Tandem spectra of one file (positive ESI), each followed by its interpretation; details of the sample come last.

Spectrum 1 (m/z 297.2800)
strong (>30%): 247.2430 [C18H31+ (loss of CH6O2)] 149.1328 [C11H17+] 135.1171 [C10H15+] 121.1018 [C9H13+] 97.1017 [C7H13+] 95.0863 [C7H11+] 85.1021 [C6H13+] 83.0864 [C6H11+] 69.0709 [C5H9+] 57.0709 [C4H9+]
Identity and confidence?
Ion formula C19H37O2+; adduct and structure open. Class: Fatty Acyls. Estimated probability 1.00. RT 15.4 min.

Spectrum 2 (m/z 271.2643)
strong (>30%): 271.2632 [precursor] 103.0760 [C5H11O2+] 71.0864 [C5H11+] 57.0710 [C4H9+]
medium (5-30%): 117.0914 [C6H13O2+] 97.1019 [C7H13+] 85.1021 [C6H13+] 83.0864 [C6H11+] 69.0708 [C5H9+] 55.0554 [C4H7+]
What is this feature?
Likely formula C17H34O2 ([M+H]+, ion C17H35O2+). Class: Fatty Acyls. Estimated probability 0.99. RT 15.4 min.
Candidates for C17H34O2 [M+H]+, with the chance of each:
Methyl hexadecanoate, CCCCCCCCCCCCCCCC(=O)OC: 38%
something else: 62%

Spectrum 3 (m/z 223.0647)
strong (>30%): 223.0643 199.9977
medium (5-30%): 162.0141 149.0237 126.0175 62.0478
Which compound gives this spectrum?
No confident match or formula. RT 15.4 min.

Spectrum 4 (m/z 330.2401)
strong (>30%): 199.1814 [C11H23N2O+] 171.1493 [C9H19N2O+] 86.0973 [C5H12N+] 72.0817 [C4H10N+]
medium (5-30%): 198.7704 132.1022 [C6H14NO2+]
Which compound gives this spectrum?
Likely formula C16H31N3O4 ([M+H]+, ion C16H32N3O4+). Estimated probability 0.98. RT 15.4 min.

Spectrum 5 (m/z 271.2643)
strong (>30%): 271.2633 [precursor] 103.0760 [C5H11O2+] 71.0865 [C5H11+] 57.0710 [C4H9+]
medium (5-30%): 117.0915 [C6H13O2+] 97.1018 [C7H13+] 85.1020 [C6H13+] 83.0864 [C6H11+] 69.0709 [C5H9+] 55.0553 [C4H7+]
What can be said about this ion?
Likely formula C17H34O2 ([M+H]+, ion C17H35O2+). Class: Fatty Acyls. Estimated probability 0.99. RT 15.4 min.
Candidates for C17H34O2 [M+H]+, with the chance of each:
Methyl hexadecanoate, CCCCCCCCCCCCCCCC(=O)OC: 38%
something else: 62%

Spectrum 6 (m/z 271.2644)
strong (>30%): 271.2631 [precursor] 103.0759 [C5H11O2+] 57.0710 [C4H9+]
medium (5-30%): 117.0915 [C6H13O2+] 97.1019 [C7H13+] 85.1019 [C6H13+] 83.0864 [C6H11+] 71.0865 [C5H11+] 69.0709 [C5H9+] 55.0554 [C4H7+]
Which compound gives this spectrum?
Likely formula C17H34O2 ([M+H]+, ion C17H35O2+). Class: Fatty Acyls. Estimated probability 0.99. RT 15.5 min.
Candidates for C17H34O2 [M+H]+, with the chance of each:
Methyl hexadecanoate, CCCCCCCCCCCCCCCC(=O)OC: 38%
something else: 62%

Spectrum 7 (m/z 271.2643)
strong (>30%): 271.2632 [precursor] 103.0760 [C5H11O2+] 71.0865 [C5H11+] 57.0710 [C4H9+]
medium (5-30%): 117.0914 [C6H13O2+] 97.1019 [C7H13+] 85.1020 [C6H13+] 83.0864 [C6H11+] 69.0709 [C5H9+] 55.0553 [C4H7+]
What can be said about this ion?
Likely formula C17H34O2 ([M+H]+, ion C17H35O2+). Class: Fatty Acyls. Estimated probability 0.99. RT 15.3 min.
Candidates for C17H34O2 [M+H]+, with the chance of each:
Methyl hexadecanoate, CCCCCCCCCCCCCCCC(=O)OC: 38%
something else: 62%

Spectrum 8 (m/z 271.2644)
strong (>30%): 271.2633 [precursor] 103.0760 [C5H11O2+] 57.0710 [C4H9+]
medium (5-30%): 117.0916 [C6H13O2+] 97.1020 [C7H13+] 85.1019 [C6H13+] 83.0864 [C6H11+] 71.0865 [C5H11+] 69.0709 [C5H9+] 55.0554 [C4H7+]
Best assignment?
Likely formula C17H34O2 ([M+H]+, ion C17H35O2+). Estimated probability 0.99. RT 15.4 min.
Candidates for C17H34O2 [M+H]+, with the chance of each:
Methyl hexadecanoate, CCCCCCCCCCCCCCCC(=O)OC: 38%
something else: 62%

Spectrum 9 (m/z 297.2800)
strong (>30%): 250.9387 247.2429 [C18H31+ (loss of CH6O2)] 149.1329 [C11H17+] 135.1172 [C10H15+] 121.1017 [C9H13+] 97.1020 [C7H13+] 95.0863 [C7H11+] 83.0864 [C6H11+] 69.0710 [C5H9+] 57.0710 [C4H9+]
Which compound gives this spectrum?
Ion formula C19H37O2+; adduct and structure open. Class: Fatty Acyls. Estimated probability 1.00. RT 15.5 min.

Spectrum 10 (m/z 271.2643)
strong (>30%): 271.2632 [precursor] 103.0759 [C5H11O2+] 71.0865 [C5H11+] 57.0710 [C4H9+]
medium (5-30%): 117.0915 [C6H13O2+] 97.1019 [C7H13+] 85.1020 [C6H13+] 83.0863 [C6H11+] 69.0709 [C5H9+] 55.0553 [C4H7+]
Annotation?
Likely formula C17H34O2 ([M+H]+, ion C17H35O2+). Class: Fatty Acyls. Estimated probability 0.99. RT 15.3 min.
Candidates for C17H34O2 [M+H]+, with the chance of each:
Methyl hexadecanoate, CCCCCCCCCCCCCCCC(=O)OC: 38%
something else: 62%

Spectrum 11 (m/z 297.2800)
strong (>30%): 247.2421 149.1334 [C11H17+] 135.1174 [C10H15+] 121.1022 [C9H13+] 111.1177 [C8H15+] 97.1023 [C7H13+] 83.0865 [C6H11+] 81.0711 [C6H9+] 69.0709 [C5H9+] 57.0711 [C4H9+]
What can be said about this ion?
Ion formula C19H37O2+; adduct and structure open. Class: Fatty Acyls. Estimated probability 1.00. RT 15.4 min.

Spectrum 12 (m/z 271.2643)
strong (>30%): 271.2632 [precursor] 103.0760 [C5H11O2+] 57.0710 [C4H9+]
medium (5-30%): 117.0914 [C6H13O2+] 97.1019 [C7H13+] 85.1021 [C6H13+] 83.0863 [C6H11+] 71.0865 [C5H11+] 69.0709 [C5H9+] 55.0553 [C4H7+]
Annotation?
Likely formula C17H34O2 ([M+H]+, ion C17H35O2+). Class: Fatty Acyls. Estimated probability 0.99. RT 15.4 min.
Candidates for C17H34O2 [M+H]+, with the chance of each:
Methyl hexadecanoate, CCCCCCCCCCCCCCCC(=O)OC: 38%
something else: 62%

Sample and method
Sample origin: Streptomyces coelicolor
Instrument: Diones UltiMate 3000
Preparation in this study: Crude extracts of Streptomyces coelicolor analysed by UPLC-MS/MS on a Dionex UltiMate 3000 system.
Title: Streptomyces data August 2019
